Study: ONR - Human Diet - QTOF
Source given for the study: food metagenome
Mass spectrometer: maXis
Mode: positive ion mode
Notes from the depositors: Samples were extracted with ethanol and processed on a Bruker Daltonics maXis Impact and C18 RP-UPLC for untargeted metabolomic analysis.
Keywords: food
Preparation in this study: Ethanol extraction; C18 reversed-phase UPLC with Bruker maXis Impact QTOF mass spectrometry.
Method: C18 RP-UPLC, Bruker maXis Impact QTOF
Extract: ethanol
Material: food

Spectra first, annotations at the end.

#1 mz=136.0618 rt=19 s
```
68.9974 <5>
92.0243 <16> "C4H2N3+ loss of CH4N2"
94.0400 <5> "C4H4N3+ loss of CH2N2"
109.0512 <4> "C4H5N4+ loss of HCN"
119.0351 <100> "C5H3N4+ loss of NH3"
120.0388 <8>
136.0615 <45> "precursor"
```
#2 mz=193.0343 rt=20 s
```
68.9976 <64> "C3HO2+"
87.0082 <20> "C3H3O3+"
111.0078 <100> "C5H3O3+ loss of CH6O4"
112.0110 <4>
115.0038 <4>
129.0182 <17> "C5H5O4+ loss of CH2O2 + H2O"
139.0026 <42>
```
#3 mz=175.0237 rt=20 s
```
68.9976 <100> "C3HO2+"
70.0024 <2>
71.0017 <2>
84.0453 <3>
87.0087 <19> "C3H3O3+ loss of C3H4O3"
110.0979 <2>
111.0078 <68> "C5H3O3+ loss of CH2O2 + H2O"
129.0185 <3>
139.0028 <13>
140.0050 <2>
```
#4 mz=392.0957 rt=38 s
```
203.0527 <46> "C6H12NaO6+"
204.0575 <7>
212.0861 <5>
213.0419 <5>
215.0172 <43> "C6H8NaO7+"
228.0343 <36>
230.0422 <100> "C10H9NNaO4+"
231.0461 <19>
232.0490 <4>
392.0965 <63> "precursor"
```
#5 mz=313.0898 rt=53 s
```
150.0286 <3>
151.0366 <17> "C6H8NaO3+"
152.0400 <1>
167.0010 <1>
185.0143 <1>
185.0423 <8> "C6H10NaO5+"
201.0063 <1>
219.0184 <1>
285.0951 <6> "C11H18NaO7+ loss of CO"
313.0895 <100> "precursor"
```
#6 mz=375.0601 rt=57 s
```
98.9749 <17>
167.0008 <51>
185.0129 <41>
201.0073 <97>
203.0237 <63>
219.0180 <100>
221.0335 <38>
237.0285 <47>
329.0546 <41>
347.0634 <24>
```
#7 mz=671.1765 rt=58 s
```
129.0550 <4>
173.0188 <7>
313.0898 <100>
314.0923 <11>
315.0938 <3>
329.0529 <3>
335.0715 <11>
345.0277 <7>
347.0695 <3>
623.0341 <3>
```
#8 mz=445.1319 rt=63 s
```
129.0539 <1> "C6H9O3+"
151.0361 <1> "C6H8NaO3+"
157.0157 <1>
313.0888 <10> "C12H18NaO8+"
314.0932 <1>
317.0848 <17> "C11H18NaO9+"
318.0891 <1>
417.1390 <7>
418.1430 <1>
445.1319 <100> "precursor"
```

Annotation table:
1 (136.0618): Putatively Adenine (C5H5N5, [M+H]+): Nc1ncnc2[nH]cnc12. Belongs to Imidazopyrimidines.
2 (193.0343): Neutral formula C6H8O7 ([M+H]+); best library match Citric acid, SMILES O=C(O)CC(O)(CC(=O)O)C(=O)O. Belongs to Organic acids and derivatives > Carboxylic acids and derivatives.
3 (175.0237): The ion is C6H7O6+. Class: Carboxylic acids and derivatives.
Ranked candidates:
Citric acid, O=C(O)CC(O)(CC(=O)O)C(=O)O as [M+H-H2O]+ (30%)
Aconitic acid, O=C(O)C=C(CC(=O)O)C(=O)O as [M+H]+ (11%)
3,4-dihydroxyhexa-2,4-dienedioic acid, O=C(O)C=C(O)C(O)=CC(=O)O as [M+H]+ (5%)
other (54%)
4 (392.0957): C16H19NNaO9+; most likely C16H19NO9 as [M+Na]+. No structure assigned. (p = 0.92).
Ranked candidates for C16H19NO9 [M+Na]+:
O=C(O)CC1(OC2OC(CO)C(O)C(O)C2O)C(=O)Nc2ccccc21 (15%)
other (85%)
5 (313.0898): C12H18NaO8+; most likely C12H18O8 as [M+Na]+. No structure assigned. Class: Organooxygen compounds.
Ranked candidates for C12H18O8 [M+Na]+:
2,5-dimethyl-4-hydroxy-3(2H)-furanone beta-glucopyranoside, CC1=C(OC2OC(CO)C(O)C(O)C2O)C(=O)C(C)O1 (46%)
CC1=C(OC2OC(CO)C(O)C(O)C2O)OC(C)C1=O (4%)
other (50%)
6 (375.0601): No confident match or formula.
7 (671.1765): Not annotated.
8 (445.1319): C17H26NaO12+; most likely C17H26O12 as [M+Na]+. No structure assigned. Class: Organooxygen compounds. (p = 0.97).
Ranked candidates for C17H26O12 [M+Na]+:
CC1=C(OC2OC(COC3OCC(O)C(O)C3O)C(O)C(O)C2O)C(=O)C(C)O1 (in silico) (21%)
other (79%)
